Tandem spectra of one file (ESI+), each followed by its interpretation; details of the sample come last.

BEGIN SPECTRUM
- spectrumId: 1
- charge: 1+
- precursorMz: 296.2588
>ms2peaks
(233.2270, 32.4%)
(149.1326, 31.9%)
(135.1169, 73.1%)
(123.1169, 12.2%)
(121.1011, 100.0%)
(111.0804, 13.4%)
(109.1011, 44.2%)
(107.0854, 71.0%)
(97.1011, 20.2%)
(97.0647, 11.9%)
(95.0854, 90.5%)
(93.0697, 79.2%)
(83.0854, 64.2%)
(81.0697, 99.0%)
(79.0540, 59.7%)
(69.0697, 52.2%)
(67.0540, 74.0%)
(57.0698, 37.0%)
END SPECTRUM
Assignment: The ion is C18H34NO2+. Retention time: 609 s.
Peak formulas, by exact mass: 233.2270: C17H29+ (CH5NO2 lost) | 149.1326: C11H17+ (C7H17NO2 lost) | 135.1169: C10H15+ (C8H19NO2 lost) | 123.1169: C9H15+ (C9H19NO2 lost) | 121.1011: C9H13+ (C9H21NO2 lost) | 111.0804: C7H11O+ (C11H23NO lost) | 109.1011: C8H13+ (C10H21NO2 lost) | 107.0854: C8H11+ (C10H23NO2 lost) | 97.1011: C7H13+ (C11H21NO2 lost) | 97.0647: C6H9O+ (C12H25NO lost) | 95.0854: C7H11+ | 93.0697: C7H9+ | 83.0854: C6H11+ | 81.0697: C6H9+ | 79.0540: C6H7+ | 69.0697: C5H9+ | 67.0540: C5H7+ | 57.0698: C4H9+

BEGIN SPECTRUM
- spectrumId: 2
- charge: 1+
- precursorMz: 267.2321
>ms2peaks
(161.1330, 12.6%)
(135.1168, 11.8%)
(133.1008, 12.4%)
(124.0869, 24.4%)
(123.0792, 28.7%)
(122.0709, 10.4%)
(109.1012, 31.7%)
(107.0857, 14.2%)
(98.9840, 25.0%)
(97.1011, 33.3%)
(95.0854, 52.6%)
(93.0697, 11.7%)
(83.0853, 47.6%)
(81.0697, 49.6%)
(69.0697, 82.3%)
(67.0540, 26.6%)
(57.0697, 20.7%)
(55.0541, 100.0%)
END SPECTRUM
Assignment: The ion is C17H31O2+. Class: Fatty Acyls. Retention time: 611 s.
Peak formulas, by exact mass: 135.1168: C10H15+ (C7H16O2 lost) | 133.1008: C10H13+ (C7H18O2 lost) | 109.1012: C8H13+ (C9H18O2 lost) | 107.0857: C8H11+ (C9H20O2 lost) | 97.1011: C7H13+ (C10H18O2 lost) | 95.0854: C7H11+ (C10H20O2 lost) | 93.0697: C7H9+ (C10H22O2 lost) | 83.0853: C6H11+ (C11H20O2 lost) | 81.0697: C6H9+ (C11H22O2 lost) | 69.0697: C5H9+ (C12H22O2 lost) | 67.0540: C5H7+ | 57.0697: C4H9+ | 55.0541: C4H7+

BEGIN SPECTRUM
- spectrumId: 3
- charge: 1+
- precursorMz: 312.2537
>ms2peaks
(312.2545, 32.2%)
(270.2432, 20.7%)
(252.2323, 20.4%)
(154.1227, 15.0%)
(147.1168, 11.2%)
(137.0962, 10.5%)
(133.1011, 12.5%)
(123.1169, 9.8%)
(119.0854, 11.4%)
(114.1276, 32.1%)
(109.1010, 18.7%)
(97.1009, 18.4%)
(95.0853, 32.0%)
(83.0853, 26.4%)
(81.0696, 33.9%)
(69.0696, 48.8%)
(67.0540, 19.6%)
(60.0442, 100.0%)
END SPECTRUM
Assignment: The ion is C18H34NO3+. Retention time: 612 s.
Peak formulas, by exact mass: 312.2545: C18H34NO3+ (precursor) | 270.2432: C16H32NO2+ (C2H2O lost) | 252.2323: C16H30NO+ (C2H4O2 lost) | 154.1227: C9H16NO+ (C9H18O2 lost) | 147.1168: C11H15+ (C7H19NO3 lost) | 137.0962: C9H13O+ (C9H21NO2 lost) | 133.1011: C10H13+ (C8H21NO3 lost) | 123.1169: C9H15+ (C9H19NO3 lost) | 119.0854: C9H11+ (C9H23NO3 lost) | 114.1276: C7H16N+ (C11H18O3 lost) | 109.1010: C8H13+ | 97.1009: C7H13+ | 95.0853: C7H11+ | 83.0853: C6H11+ | 81.0696: C6H9+ | 69.0696: C5H9+ | 67.0540: C5H7+ | 60.0442: C2H6NO+

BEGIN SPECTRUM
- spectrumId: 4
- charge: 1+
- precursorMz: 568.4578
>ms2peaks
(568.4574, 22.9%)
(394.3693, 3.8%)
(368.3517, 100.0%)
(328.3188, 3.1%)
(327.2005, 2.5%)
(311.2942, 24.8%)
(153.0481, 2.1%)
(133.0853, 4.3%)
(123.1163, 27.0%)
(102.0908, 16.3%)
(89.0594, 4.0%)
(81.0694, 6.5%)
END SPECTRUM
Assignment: The ion is C33H62NO6+. Class: Fatty Acyls. Retention time: 620 s.
Peak formulas, by exact mass: 568.4574: C33H62NO6+ (precursor) | 368.3517: C23H46NO2+ | 311.2942: C20H39O2+ | 123.1163: C9H15+ | 102.0908: C5H12NO+ | 81.0694: C6H9+

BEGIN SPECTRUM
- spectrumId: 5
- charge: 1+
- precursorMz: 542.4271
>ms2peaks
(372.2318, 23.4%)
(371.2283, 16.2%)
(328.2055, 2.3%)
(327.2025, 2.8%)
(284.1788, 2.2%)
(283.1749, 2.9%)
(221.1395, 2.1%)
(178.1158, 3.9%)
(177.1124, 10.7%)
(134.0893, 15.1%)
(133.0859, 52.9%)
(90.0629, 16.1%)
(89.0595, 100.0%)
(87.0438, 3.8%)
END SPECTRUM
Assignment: C27H60NO9+; most likely C27H56O9 as [M+NH4]+. No structure assigned. Class: Organooxygen compounds. Retention time: 628 s.
Peak formulas, by exact mass: 371.2283: C16H35O9+ (C11H25N lost) | 177.1124: C8H17O4+ | 133.0859: C6H13O3+ | 89.0595: C4H9O2+
Chance of each structure for C27H56O9 [M+NH4]+: CCCCCCCCCCCOCCOCCOCCOCCOCCOCCOCCOCCO, p=18% | CCCCCCCCCC(C)OCCOCCOCCOCCOCCOCCOCCOCCO (in silico), p=10% | CCCCCCCCC(CC)OCCOCCOCCOCCOCCOCCOCCOCCO (in silico), p=4% | none of these, p=68%

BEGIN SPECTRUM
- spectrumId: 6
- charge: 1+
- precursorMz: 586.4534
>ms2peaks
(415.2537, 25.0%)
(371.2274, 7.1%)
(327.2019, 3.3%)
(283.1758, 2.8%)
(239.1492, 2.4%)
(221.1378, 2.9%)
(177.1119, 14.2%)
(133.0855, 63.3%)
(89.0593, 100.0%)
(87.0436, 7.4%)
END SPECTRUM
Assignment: C29H64NO10+; most likely C29H60O10 as [M+NH4]+. No structure assigned. Class: Organooxygen compounds. Retention time: 629 s.
Peak formulas, by exact mass: 415.2537: C18H39O10+ (C11H25N lost) | 371.2274: C16H35O9+ | 177.1119: C8H17O4+ | 133.0855: C6H13O3+ | 89.0593: C4H9O2+ | 87.0436: C4H7O2+
Chance of each structure for C29H60O10 [M+NH4]+: CCCCCCCCCCCOCCOCCOCCOCCOCCOCCOCCOCCOCCO, p=17% | CCCCCCCCCC(C)OCCOCCOCCOCCOCCOCCOCCOCCOCCO (in silico), p=5% | none of these, p=78%

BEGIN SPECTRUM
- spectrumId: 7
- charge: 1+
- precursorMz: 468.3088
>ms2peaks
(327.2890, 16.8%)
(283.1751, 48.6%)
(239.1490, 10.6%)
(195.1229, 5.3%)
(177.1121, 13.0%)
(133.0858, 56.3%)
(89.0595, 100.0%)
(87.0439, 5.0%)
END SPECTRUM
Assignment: The ion is C22H47NO7P+. Class: Glycerophospholipids. Retention time: 632 s.
Peak formulas, by exact mass: 327.2890: C20H39O3+ (C2H8NO4P lost) | 177.1121: C8H17O4+ | 133.0858: C6H13O3+ | 89.0595: C4H9O2+ | 87.0439: C4H7O2+

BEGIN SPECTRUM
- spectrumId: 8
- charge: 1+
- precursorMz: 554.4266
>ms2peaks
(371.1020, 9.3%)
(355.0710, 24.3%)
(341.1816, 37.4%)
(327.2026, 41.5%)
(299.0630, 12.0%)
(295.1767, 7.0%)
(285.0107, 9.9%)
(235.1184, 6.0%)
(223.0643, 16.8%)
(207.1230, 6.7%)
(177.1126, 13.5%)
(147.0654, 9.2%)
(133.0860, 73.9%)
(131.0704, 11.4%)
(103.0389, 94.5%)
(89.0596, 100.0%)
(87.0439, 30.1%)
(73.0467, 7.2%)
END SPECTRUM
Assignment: C28H60NO9+; most likely C28H56O9 as [M+NH4]+. No structure assigned. Class: Carboxylic acids and derivatives. Retention time: 675 s.
Peak formulas, by exact mass: 235.1184: C10H19O6+ | 207.1230: C9H19O5+ | 177.1126: C8H17O4+ | 147.0654: C6H11O4+ | 133.0860: C6H13O3+ | 131.0704: C6H11O3+ | 103.0389: C4H7O3+ | 89.0596: C4H9O2+ | 87.0439: C4H7O2+

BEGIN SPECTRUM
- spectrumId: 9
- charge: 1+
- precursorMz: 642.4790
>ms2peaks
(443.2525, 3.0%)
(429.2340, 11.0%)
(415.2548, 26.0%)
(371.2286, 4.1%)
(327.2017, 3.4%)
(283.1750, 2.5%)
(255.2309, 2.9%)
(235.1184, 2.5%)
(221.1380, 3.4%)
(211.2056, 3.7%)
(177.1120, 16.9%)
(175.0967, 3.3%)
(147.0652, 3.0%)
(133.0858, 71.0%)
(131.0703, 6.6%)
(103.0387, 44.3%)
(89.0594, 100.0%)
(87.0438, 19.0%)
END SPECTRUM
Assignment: C32H68NO11+; most likely C32H64O11 as [M+NH4]+. No structure assigned. Class: Carboxylic acids and derivatives. Retention time: 675 s.
Peak formulas, by exact mass: 429.2340: C18H37O11+ | 415.2548: C18H39O10+ | 371.2286: C16H35O9+ | 177.1120: C8H17O4+ | 133.0858: C6H13O3+ | 131.0703: C6H11O3+ | 103.0387: C4H7O3+ | 89.0594: C4H9O2+ | 87.0438: C4H7O2+
Chance of each structure for C32H64O11 [M+NH4]+: CCCCCCCCCCCCCCOC(=O)COCCOCCOCCOCCOCCOCCOCCOCCO (in silico), p=10% | CCCCCCCCCCOCCOCCOCCOCCOCCOCCOCCOCCOCC(=O)OC(C)(C)C, p=4% | none of these, p=86%

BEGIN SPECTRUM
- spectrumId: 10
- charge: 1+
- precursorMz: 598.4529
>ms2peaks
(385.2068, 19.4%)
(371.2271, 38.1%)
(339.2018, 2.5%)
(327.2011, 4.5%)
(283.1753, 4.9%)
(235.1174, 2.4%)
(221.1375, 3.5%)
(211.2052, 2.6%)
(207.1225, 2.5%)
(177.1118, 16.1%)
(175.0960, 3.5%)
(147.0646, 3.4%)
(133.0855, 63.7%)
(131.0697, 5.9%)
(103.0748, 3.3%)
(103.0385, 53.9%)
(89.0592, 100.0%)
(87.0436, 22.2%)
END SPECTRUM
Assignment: C30H64NO10+; most likely C30H60O10 as [M+NH4]+. No structure assigned. Class: Carboxylic acids and derivatives. Retention time: 676 s.
Peak formulas, by exact mass: 385.2068: C16H33O10+ | 371.2271: C16H35O9+ | 327.2011: C14H31O8+ | 283.1753: C12H27O7+ | 177.1118: C8H17O4+ | 133.0855: C6H13O3+ | 131.0697: C6H11O3+ | 103.0385: C4H7O3+ | 89.0592: C4H9O2+ | 87.0436: C4H7O2+

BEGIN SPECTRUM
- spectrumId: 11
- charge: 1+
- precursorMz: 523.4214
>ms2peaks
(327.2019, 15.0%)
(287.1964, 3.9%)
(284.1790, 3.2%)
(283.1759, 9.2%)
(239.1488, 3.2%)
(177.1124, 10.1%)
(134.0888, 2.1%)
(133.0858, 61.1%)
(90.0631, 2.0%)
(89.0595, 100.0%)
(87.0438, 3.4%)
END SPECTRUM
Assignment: C28H59O8+; most likely C28H58O8 as [M+H]+. No structure assigned. Retention time: 681 s.
Peak formulas, by exact mass: 327.2019: C14H31O8+ (C14H28 lost) | 283.1759: C12H27O7+
Chance of each structure for C28H58O8 [M+H]+: CCCCCCCCCCCCCCOCCOCCOCCOCCOCCOCCOCCO, p=40% | CCCCCCCCCCCCC(C)OCCOCCOCCOCCOCCOCCOCCO (in silico), p=4% | none of these, p=56%

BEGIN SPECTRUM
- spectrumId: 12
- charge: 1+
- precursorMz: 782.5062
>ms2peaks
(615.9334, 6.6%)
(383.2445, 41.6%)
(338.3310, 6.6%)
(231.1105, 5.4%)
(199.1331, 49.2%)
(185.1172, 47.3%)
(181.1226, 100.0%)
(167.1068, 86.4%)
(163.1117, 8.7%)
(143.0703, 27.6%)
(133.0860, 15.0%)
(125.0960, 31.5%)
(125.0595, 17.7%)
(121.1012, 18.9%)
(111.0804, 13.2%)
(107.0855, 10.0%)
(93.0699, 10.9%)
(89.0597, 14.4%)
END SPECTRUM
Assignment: The ion is C42H72NO12+. Class: Macrolides and analogues. Retention time: 712 s.
Peak formulas, by exact mass: 383.2445: C24H33NO3+• | 199.1331: C11H19O3+ | 185.1172: C10H17O3+ | 181.1226: C11H17O2+ | 167.1068: C10H15O2+ | 163.1117: C11H15O+ | 143.0703: C7H11O3+ | 125.0960: C8H13O+ | 125.0595: C7H9O2+ | 121.1012: C9H13+ | 111.0804: C7H11O+ | 107.0855: C8H11+ | 93.0699: C7H9+

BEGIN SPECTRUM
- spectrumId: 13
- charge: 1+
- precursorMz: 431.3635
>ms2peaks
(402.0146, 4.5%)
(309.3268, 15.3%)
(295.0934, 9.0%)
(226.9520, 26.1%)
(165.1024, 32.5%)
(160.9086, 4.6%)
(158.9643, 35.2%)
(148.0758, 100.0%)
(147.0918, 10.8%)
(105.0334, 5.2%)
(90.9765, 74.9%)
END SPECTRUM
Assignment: C27H47N2O2+; most likely C27H46N2O2 as [M+H]+. No structure assigned. Class: Benzene and substituted derivatives. Retention time: 720 s.
Peak formulas, by exact mass: 309.3268: C20H41N2+ (C7H6O2 lost) | 165.1024: C9H13N2O+ | 148.0758: C9H10NO+ | 147.0918: C9H11N2+ | 105.0334: C7H5O+
Chance of each structure for C27H46N2O2 [M+H]+: CCCCCCCCCCCCCCCCCC(=O)NCCNC(=O)c1ccccc1 (in silico), p=20% | none of these, p=80%

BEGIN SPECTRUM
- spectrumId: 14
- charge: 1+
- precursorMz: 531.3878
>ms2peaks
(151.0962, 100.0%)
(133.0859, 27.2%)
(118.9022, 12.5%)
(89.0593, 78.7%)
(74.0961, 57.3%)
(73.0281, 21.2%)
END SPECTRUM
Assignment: C27H56NaO8+; most likely C27H56O8 as [M+Na]+. No structure assigned. Class: Organooxygen compounds. This ion alone may not settle the call. Retention time: 724 s.
Peak formulas, by exact mass: 151.0962: C6H15O4+ | 73.0281: C3H5O2+

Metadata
Species: Amycolatopsis japonicum
Acquired on: Orbitrap ID-X
Preparation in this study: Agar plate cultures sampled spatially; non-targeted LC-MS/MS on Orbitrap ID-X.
Setting: agar plate
Genotype: EDDS gene deletion mutant
Project: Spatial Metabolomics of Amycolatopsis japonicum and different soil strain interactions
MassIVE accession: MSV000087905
